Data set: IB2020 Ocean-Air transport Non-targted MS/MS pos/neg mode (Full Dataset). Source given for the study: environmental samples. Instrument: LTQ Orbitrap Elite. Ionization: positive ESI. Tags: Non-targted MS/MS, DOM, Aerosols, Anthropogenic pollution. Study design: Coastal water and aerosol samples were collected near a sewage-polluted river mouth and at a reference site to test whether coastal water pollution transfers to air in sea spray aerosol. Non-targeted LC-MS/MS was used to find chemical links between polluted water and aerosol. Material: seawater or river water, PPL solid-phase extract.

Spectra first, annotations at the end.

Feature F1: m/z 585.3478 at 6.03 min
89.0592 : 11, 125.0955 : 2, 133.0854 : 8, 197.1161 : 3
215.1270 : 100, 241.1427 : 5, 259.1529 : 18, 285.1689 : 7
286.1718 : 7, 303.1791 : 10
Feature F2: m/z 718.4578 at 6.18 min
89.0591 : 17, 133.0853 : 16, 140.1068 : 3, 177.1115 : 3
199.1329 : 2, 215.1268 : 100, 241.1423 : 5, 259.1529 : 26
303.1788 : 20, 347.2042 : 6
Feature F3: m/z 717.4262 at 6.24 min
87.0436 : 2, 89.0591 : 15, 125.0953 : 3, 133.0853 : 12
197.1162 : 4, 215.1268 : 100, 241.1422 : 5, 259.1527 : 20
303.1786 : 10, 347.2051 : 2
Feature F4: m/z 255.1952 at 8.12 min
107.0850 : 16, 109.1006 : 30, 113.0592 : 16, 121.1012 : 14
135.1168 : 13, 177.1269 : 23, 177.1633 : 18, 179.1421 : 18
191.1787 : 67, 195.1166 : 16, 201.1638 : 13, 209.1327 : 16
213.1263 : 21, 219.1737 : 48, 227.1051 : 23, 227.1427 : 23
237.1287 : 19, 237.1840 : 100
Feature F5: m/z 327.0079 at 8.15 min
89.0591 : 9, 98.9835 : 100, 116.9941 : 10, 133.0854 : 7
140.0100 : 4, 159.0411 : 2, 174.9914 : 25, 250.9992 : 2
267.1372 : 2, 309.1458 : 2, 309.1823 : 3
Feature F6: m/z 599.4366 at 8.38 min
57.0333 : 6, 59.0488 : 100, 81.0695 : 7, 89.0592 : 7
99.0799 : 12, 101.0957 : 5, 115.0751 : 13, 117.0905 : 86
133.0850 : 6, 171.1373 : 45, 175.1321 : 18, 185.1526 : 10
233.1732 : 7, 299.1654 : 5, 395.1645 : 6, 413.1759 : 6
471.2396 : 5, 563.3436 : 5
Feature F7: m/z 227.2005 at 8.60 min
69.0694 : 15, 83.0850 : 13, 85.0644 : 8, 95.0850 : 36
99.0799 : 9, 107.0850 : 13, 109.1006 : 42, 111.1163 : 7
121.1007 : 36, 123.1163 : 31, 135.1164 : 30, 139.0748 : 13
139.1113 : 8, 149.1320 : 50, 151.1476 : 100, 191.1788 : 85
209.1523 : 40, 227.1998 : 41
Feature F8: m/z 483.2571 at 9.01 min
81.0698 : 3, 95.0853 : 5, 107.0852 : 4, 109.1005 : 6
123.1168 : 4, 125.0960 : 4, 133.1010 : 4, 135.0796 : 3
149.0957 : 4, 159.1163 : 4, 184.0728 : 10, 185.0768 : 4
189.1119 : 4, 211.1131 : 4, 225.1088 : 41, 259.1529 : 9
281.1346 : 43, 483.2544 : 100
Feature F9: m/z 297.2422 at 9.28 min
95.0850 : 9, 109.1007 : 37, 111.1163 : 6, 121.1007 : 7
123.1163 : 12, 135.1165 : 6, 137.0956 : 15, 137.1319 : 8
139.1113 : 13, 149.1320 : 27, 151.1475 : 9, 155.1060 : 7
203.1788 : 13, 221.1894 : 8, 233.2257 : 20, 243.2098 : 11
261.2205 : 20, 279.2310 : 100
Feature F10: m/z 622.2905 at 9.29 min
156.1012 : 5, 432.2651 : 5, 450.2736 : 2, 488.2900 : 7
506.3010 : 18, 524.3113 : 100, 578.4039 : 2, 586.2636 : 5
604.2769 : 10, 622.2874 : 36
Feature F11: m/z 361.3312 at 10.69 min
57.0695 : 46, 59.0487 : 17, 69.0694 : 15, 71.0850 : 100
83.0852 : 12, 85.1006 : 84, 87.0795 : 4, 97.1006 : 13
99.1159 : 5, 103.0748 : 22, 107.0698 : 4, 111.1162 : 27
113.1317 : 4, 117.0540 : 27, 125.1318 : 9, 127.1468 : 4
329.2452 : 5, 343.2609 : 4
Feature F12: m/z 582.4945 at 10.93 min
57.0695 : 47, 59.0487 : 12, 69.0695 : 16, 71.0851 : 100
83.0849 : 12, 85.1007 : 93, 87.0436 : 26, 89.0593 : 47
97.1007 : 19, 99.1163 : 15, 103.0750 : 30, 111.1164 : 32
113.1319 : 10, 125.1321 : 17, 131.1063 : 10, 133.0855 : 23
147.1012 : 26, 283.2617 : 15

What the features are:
F1 (585.3478): The ion is C27H53O13+.
Assigned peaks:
- m/z 89.0592 C4H9O2+
- m/z 133.0854 C6H13O3+
- m/z 215.1270 C11H19O4+
- m/z 241.1427 C13H21O4+
- m/z 259.1529 C13H23O5+
- m/z 285.1689 C15H25O5+
- m/z 303.1791 C15H27O6+
F2 (718.4578): Ion C33H68NO15+, likely [M+NH4]+ of C33H64O15; structure open.
Assigned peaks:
- m/z 89.0591 C4H9O2+
- m/z 133.0853 C6H13O3+
- m/z 215.1268 C11H19O4+
- m/z 241.1423 C13H21O4+
- m/z 259.1529 C13H23O5+
- m/z 303.1788 C15H27O6+
- m/z 347.2042 C17H31O7+
F3 (717.4262): The ion is C33H65O16+.
Assigned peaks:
- m/z 89.0591 C4H9O2+
- m/z 133.0853 C6H13O3+
- m/z 197.1162 C11H17O3+
- m/z 215.1268 C11H19O4+
- m/z 241.1422 C13H21O4+
- m/z 259.1527 C13H23O5+
- m/z 303.1786 C15H27O6+
F4 (255.1952): The ion is C15H27O3+.
Assigned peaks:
- m/z 107.0850 C8H11+ loss of C7H16O3
- m/z 109.1006 C8H13+ loss of C7H14O3
- m/z 113.0592 C6H9O2+ loss of C9H18O
- m/z 121.1012 C9H13+ loss of C6H14O3
- m/z 135.1168 C10H15+ loss of C5H12O3
- m/z 177.1269 C12H17O+ loss of C3H10O2
- m/z 177.1633 C13H21+ loss of C2H6O3
- m/z 179.1421 C12H19O+ loss of C3H8O2
- m/z 191.1787 C14H23+ loss of CH2O2 + H2O
- m/z 201.1638 C15H21+ loss of 3 H2O
- m/z 219.1737 C15H23O+ loss of 2 H2O
- m/z 237.1840 C15H25O2+ loss of H2O
F5 (327.0079): The ion is C9H19Cl3O4P+. Class: Organic phosphoric acids and derivatives.
Structure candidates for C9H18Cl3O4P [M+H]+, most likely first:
- Tris(1-chloro-2-propyl)phosphate, CC(CCl)OP(=O)(OC(C)CCl)OC(C)CCl: 0.28
- bis(1-chloropropan-2-yl) 2-chloropropyl phosphate, CC(Cl)COP(=O)(OC(C)CCl)OC(C)CCl: 0.05
- Tris(2-chloropropyl) phosphate, CC(Cl)COP(=O)(OCC(C)Cl)OCC(C)Cl: 0.04
- other: 0.63
F6 (599.4366): Ion C30H63O11+, likely [M+H]+ of C30H62O11; structure open. Class: Organooxygen compounds.
Assigned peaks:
- m/z 57.0333 C3H5O+
- m/z 59.0488 C3H7O+
- m/z 81.0695 C6H9+
- m/z 89.0592 C4H9O2+
- m/z 99.0799 C6H11O+
- m/z 101.0957 C6H13O+
- m/z 115.0751 C6H11O2+
- m/z 117.0905 C6H13O2+
- m/z 133.0850 C6H13O3+
- m/z 171.1373 C10H19O2+
- m/z 175.1321 C9H19O3+
- m/z 185.1526 C11H21O2+
- m/z 233.1732 C12H25O4+
Structure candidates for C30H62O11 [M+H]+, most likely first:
- PPG (10), CC(O)COC(C)COC(C)COC(C)COC(C)COC(C)COC(C)COC(C)COC(C)COC(C)CO: 0.23
- other: 0.77
F7 (227.2005): The ion is C14H27O2+.
Assigned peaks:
- m/z 69.0694 C5H9+ loss of C9H18O2
- m/z 83.0850 C6H11+ loss of C8H16O2
- m/z 85.0644 C5H9O+ loss of C9H18O
- m/z 95.0850 C7H11+ loss of C7H16O2
- m/z 99.0799 C6H11O+ loss of C8H16O
- m/z 107.0850 C8H11+ loss of C6H16O2
- m/z 109.1006 C8H13+ loss of C6H14O2
- m/z 111.1163 C8H15+ loss of C6H12O2
- m/z 121.1007 C9H13+ loss of C5H14O2
- m/z 123.1163 C9H15+ loss of C5H12O2
- m/z 139.1113 C9H15O+ loss of C5H12O
- m/z 149.1320 C11H17+ loss of C3H10O2
- m/z 151.1476 C11H19+ loss of C3H8O2
- m/z 191.1788 C14H23+ loss of 2 H2O
- m/z 227.1998 precursor
F8 (483.2571): Ion C23H40NaO9+, likely [M+Na]+ of C23H40O9; structure open.
Assigned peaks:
- m/z 81.0698 C6H9+
- m/z 95.0853 C7H11+
- m/z 107.0852 C8H11+
- m/z 109.1005 C8H13+
- m/z 123.1168 C9H15+
- m/z 125.0960 C8H13O+
- m/z 133.1010 C10H13+
- m/z 135.0796 C9H11O+
- m/z 149.0957 C10H13O+
- m/z 159.1163 C12H15+
- m/z 184.0728 C9H12O4+•
- m/z 189.1119 C9H17O4+
- m/z 225.1088 C10H18NaO4+
- m/z 259.1529 C13H23O5+
- m/z 281.1346 C13H22NaO5+
- m/z 483.2544 precursor
F9 (297.2422): Ion C18H33O3+, likely [M+H]+ of C18H32O3; structure open.
Assigned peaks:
- m/z 95.0850 C7H11+
- m/z 109.1007 C8H13+ loss of C10H20O3
- m/z 111.1163 C8H15+ loss of C10H18O3
- m/z 121.1007 C9H13+ loss of C9H20O3
- m/z 123.1163 C9H15+ loss of C9H18O3
- m/z 135.1165 C10H15+ loss of C8H18O3
- m/z 137.0956 C9H13O+ loss of C9H20O2
- m/z 137.1319 C10H17+ loss of C8H16O3
- m/z 139.1113 C9H15O+ loss of C9H18O2
- m/z 149.1320 C11H17+ loss of C7H16O3
- m/z 151.1475 C11H19+ loss of C7H14O3
- m/z 155.1060 C9H15O2+ loss of C9H18O
- m/z 203.1788 C15H23+ loss of C3H10O3
- m/z 221.1894 C15H25O+ loss of C3H8O2
- m/z 233.2257 C17H29+ loss of CH2O2 + H2O
- m/z 243.2098 C18H27+ loss of 3 H2O
- m/z 261.2205 C18H29O+ loss of 2 H2O
- m/z 279.2310 C18H31O2+ loss of H2O
F10 (622.2905): Ion C36H43F2NO4P+; neutral C36H42F2NO4P, RDBE 16; structure open.
Assigned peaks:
- m/z 524.3113 C36H40F2N+ loss of H3PO4
- m/z 604.2769 C36H41F2NO3P+ loss of H2O
- m/z 622.2874 precursor
F11 (361.3312): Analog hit: MG 18:0 | [M+H]+ | delta +2.0157 | +H2. Formula C21H44O4, [M+H]+. The scaffold is a hypothesis.
Assigned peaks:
- m/z 57.0695 C4H9+
- m/z 59.0487 C3H7O+
- m/z 69.0694 C5H9+
- m/z 71.0850 C5H11+
- m/z 83.0852 C6H11+
- m/z 85.1006 C6H13+
- m/z 87.0795 C5H11O+
- m/z 97.1006 C7H13+
- m/z 99.1159 C7H15+
- m/z 111.1162 C8H15+
- m/z 113.1317 C8H17+
- m/z 125.1318 C9H17+
F12 (582.4945): Ion C31H68NO8+, likely [M+NH4]+ of C31H64O8; structure open. Class: Organooxygen compounds.
Assigned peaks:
- m/z 57.0695 C4H9+
- m/z 59.0487 C3H7O+
- m/z 69.0695 C5H9+
- m/z 71.0851 C5H11+
- m/z 83.0849 C6H11+
- m/z 85.1007 C6H13+
- m/z 87.0436 C4H7O2+
- m/z 97.1007 C7H13+
- m/z 99.1163 C7H15+
- m/z 103.0750 C5H11O2+
- m/z 111.1164 C8H15+
- m/z 113.1319 C8H17+
- m/z 125.1321 C9H17+
- m/z 131.1063 C7H15O2+
- m/z 147.1012 C7H15O3+
- m/z 283.2617 C18H35O2+
Structure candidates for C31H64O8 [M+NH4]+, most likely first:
- CCCCCCCCCCCCCOCC(C)OCC(C)OCC(C)OCC(C)OCCOCCOCCO: 0.11
- CCCCCCCCCCCCCOCCOCC(C)OCC(C)OCC(C)OCC(C)OCCOCCO (in silico): 0.09
- other: 0.80
